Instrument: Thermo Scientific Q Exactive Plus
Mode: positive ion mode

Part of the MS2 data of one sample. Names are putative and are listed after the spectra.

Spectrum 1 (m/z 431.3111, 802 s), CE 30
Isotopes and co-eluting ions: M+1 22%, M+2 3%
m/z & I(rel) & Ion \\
57.0705 & 44 & C4H9+ \\
60.0450 & 201 & C2H6NO+ \\
69.0704 & 53 & C5H9+ \\
71.0861 & 36 &  \\
81.0701 & 45 & C6H9+ \\
83.0857 & 66 & C6H11+ \\
88.0393 & 54 & C3H6NO2+ \\
95.0854 & 52 & C7H11+ \\
97.1012 & 72 & C7H13+ \\
106.0498 & 670 & C3H8NO3+ \\
109.1010 & 32 &  \\
116.0342 & 215 & C4H6NO3+ \\
119.0852 & 41 & C9H11+ \\
121.1011 & 39 &  \\
145.0607 & 999 & C5H9N2O3+ \\
163.0713 & 119 & C5H11N2O4+ \\
187.0713 & 34 &  \\
233.2263 & 56 & C17H29+ \\
251.2369 & 38 &  \\
280.2634 & 178 & C18H34NO+ \\
298.2740 & 185 & C18H36NO2+ \\
326.2690 & 679 & C19H36NO3+ \\
327.2723 & 60 &  \\
395.2909 & 87 & C22H39N2O4+ (loss of 2 H2O) \\
413.3008 & 659 & C22H41N2O5+ (loss of H2O) \\
414.3037 & 68 &  \\
Spectrum 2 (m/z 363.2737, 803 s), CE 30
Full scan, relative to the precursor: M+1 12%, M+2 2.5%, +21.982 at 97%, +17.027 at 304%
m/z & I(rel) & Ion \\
57.0706 & 154 & C4H9+ \\
71.0860 & 257 & C5H11+ \\
73.0289 & 50 & C3H5O2+ \\
85.1014 & 185 & C6H13+ \\
89.0598 & 119 & C4H9O2+ \\
133.0858 & 123 &  \\
149.1074 & 140 &  \\
199.1692 & 999 & C12H23O2+ \\
200.1726 & 37 &  \\
213.1850 & 769 & C13H25O2+ \\
345.3264 & 157 &  \\
Spectrum 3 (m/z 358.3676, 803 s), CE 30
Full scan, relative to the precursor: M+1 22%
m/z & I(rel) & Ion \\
57.0705 & 23 & C4H9+ \\
58.0656 & 5 & C3H8N+ \\
59.0497 & 36 &  \\
70.0656 & 43 & C4H8N+ \\
71.0862 & 17 & C5H11+ \\
85.1013 & 8 & C6H13+ \\
87.0442 & 12 &  \\
88.0757 & 86 & C4H10NO+ \\
102.0913 & 20 & C5H12NO+ \\
106.0862 & 55 & C4H12NO2+ \\
108.0857 & 7 &  \\
197.9965 & 10 &  \\
234.1485 & 5 &  \\
272.0034 & 12 &  \\
314.3430 & 7 & C20H44NO+ (loss of C2H4O) \\
340.3199 & 6 &  \\
340.3573 & 42 & C22H46NO+ (loss of H2O) \\
341.3608 & 7 &  \\
347.0496 & 8 &  \\
358.3679 & 999 & precursor \\
Spectrum 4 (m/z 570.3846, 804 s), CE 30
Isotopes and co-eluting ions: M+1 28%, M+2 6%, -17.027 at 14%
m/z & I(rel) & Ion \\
59.0498 & 95 & C3H7O+ \\
87.0442 & 57 & C4H7O2+ \\
101.0597 & 999 & C5H9O2+ \\
159.1017 & 33 &  \\
570.3847 & 105 & precursor \\
Spectrum 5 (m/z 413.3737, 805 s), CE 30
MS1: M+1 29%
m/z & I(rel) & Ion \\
68.0391 & 35 &  \\
69.0704 & 31 &  \\
81.0701 & 37 &  \\
84.0809 & 920 & C5H10N+ \\
116.0341 & 251 & C4H6NO3+ \\
119.0856 & 90 & C9H11+ \\
130.0861 & 81 & C6H12NO2+ \\
145.0607 & 999 & C5H9N2O3+ \\
147.1129 & 45 & C6H15N2O2+ \\
187.0711 & 47 &  \\
350.3417 & 37 &  \\
395.2893 & 92 &  \\
413.3734 & 381 & precursor \\
Spectrum 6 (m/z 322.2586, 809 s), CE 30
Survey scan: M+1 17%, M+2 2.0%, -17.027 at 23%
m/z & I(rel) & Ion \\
57.0705 & 232 & C4H9+ \\
59.0498 & 43 & C3H7O+ \\
71.0861 & 247 & C5H11+ \\
85.1014 & 250 & C6H13+ \\
87.0442 & 537 & C4H7O2+ \\
89.0598 & 240 & C4H9O2+ \\
103.0390 & 999 & C4H7O3+ \\
107.0703 & 347 & C4H11O3+ \\
119.0703 & 513 & C5H11O3+ \\
147.0652 & 629 & C6H11O4+ \\
165.0759 & 741 & C6H13O5+ \\
180.1468 & 31 &  \\
287.2221 & 134 & C16H31O4+ (loss of H2O + NH3) \\
305.2323 & 66 & C16H33O5+ (loss of NH3) \\
Spectrum 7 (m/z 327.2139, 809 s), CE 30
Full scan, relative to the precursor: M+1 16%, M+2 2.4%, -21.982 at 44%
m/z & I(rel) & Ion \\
89.0598 & 17 & C4H9O2+ \\
98.9842 & 63 &  \\
133.0862 & 10 &  \\
174.9925 & 15 &  \\
177.1121 & 6 & C8H17O4+ \\
219.8756 & 5 &  \\
250.9999 & 5 &  \\
277.9059 & 5 &  \\
310.3113 & 8 &  \\
327.2145 & 999 & precursor \\
Spectrum 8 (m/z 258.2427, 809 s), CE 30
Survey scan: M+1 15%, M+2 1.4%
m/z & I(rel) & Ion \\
57.0705 & 143 & C4H9+ \\
58.0658 & 29 & C3H8N+ \\
62.0606 & 110 & C2H8NO+ \\
71.0860 & 88 & C5H11+ \\
72.0449 & 137 & C3H6NO+ \\
85.1014 & 32 & C6H13+ \\
212.2374 & 74 & C14H30N+ (loss of CH2O2) \\
230.2480 & 702 & C14H32NO+ (loss of CO) \\
231.2514 & 48 &  \\
240.2322 & 290 & C15H30NO+ (loss of H2O) \\
258.2428 & 999 & precursor \\

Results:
1 (431.3111): C22H43N2O6+; most likely C22H42N2O6 as [M+H]+. No structure assigned. Class: Carboxylic acids and derivatives.
Ranked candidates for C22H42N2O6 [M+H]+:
- N-3-hydroxy-13-methyl-hexadecanoyl glycyl-serine, CC(C)CCCCCCCCCCCC(O)CC(=O)NCC(=O)NC(CO)C(=O)O (0.30)
- CCCCCCCCCCCCCCC(O)CC(=O)NCC(=O)NC(CO)C(=O)O (in silico) (0.03)
- CCCC(C)CCCCCCCCCC(O)CC(=O)NCC(=O)NC(CO)C(=O)O (0.03)
- other (0.64)
2 (363.2737): C19H39O6+; most likely C19H38O6 as [M+H]+. No structure assigned. Class: Fatty Acyls. Confidence 0.91.
3 (358.3676): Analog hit: Lauryldiethanolamine | CCCCCCCCCCCCN(CCO)CCO | [M+H]+ | delta +84.0939 | +C6H12. So [M+H]+ of C22H47NO2. The formula is firmer than the structure.
4 (570.3846): Ion formula probably C27H56NO11+. Confidence 0.50.
5 (413.3737): C24H49N2O3+; most likely C24H48N2O3 as [M+H]+. No structure assigned. Class: Carboxylic acids and derivatives. Confidence 0.93.
Ranked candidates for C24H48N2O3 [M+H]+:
- 2-amino-6-(octadecanoylamino)hexanoic acid, CCCCCCCCCCCCCCCCCC(=O)NCCCCC(N)C(=O)O (0.15)
- Lys-C18:0, CCCCCCCCCCCCCCCCCC(=O)NC(CCCCN)C(=O)O (0.10)
- other (0.75)
6 (322.2586): C16H36NO5+; most likely C16H32O5 as [M+NH4]+. No structure assigned.
Ranked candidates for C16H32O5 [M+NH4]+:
- 2-[2-(2-decoxyethoxy)ethoxy]acetic acid, CCCCCCCCCCOCCOCCOCC(=O)O (in silico) (0.13)
- other (0.87)
7 (327.2139): C16H32NaO5+; most likely C16H32O5 as [M+Na]+. No structure assigned. Another ion of the same compound would help confirm this. Confidence 0.92.
8 (258.2427): C15H32NO2+; most likely C15H31NO2 as [M+H]+. No structure assigned. Class: Carboxylic acids and derivatives. Confidence 0.93.
Ranked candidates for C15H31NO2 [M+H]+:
- CCCCCCCCCCCCN(C=O)CCO (in silico) (0.20)
- other (0.80)
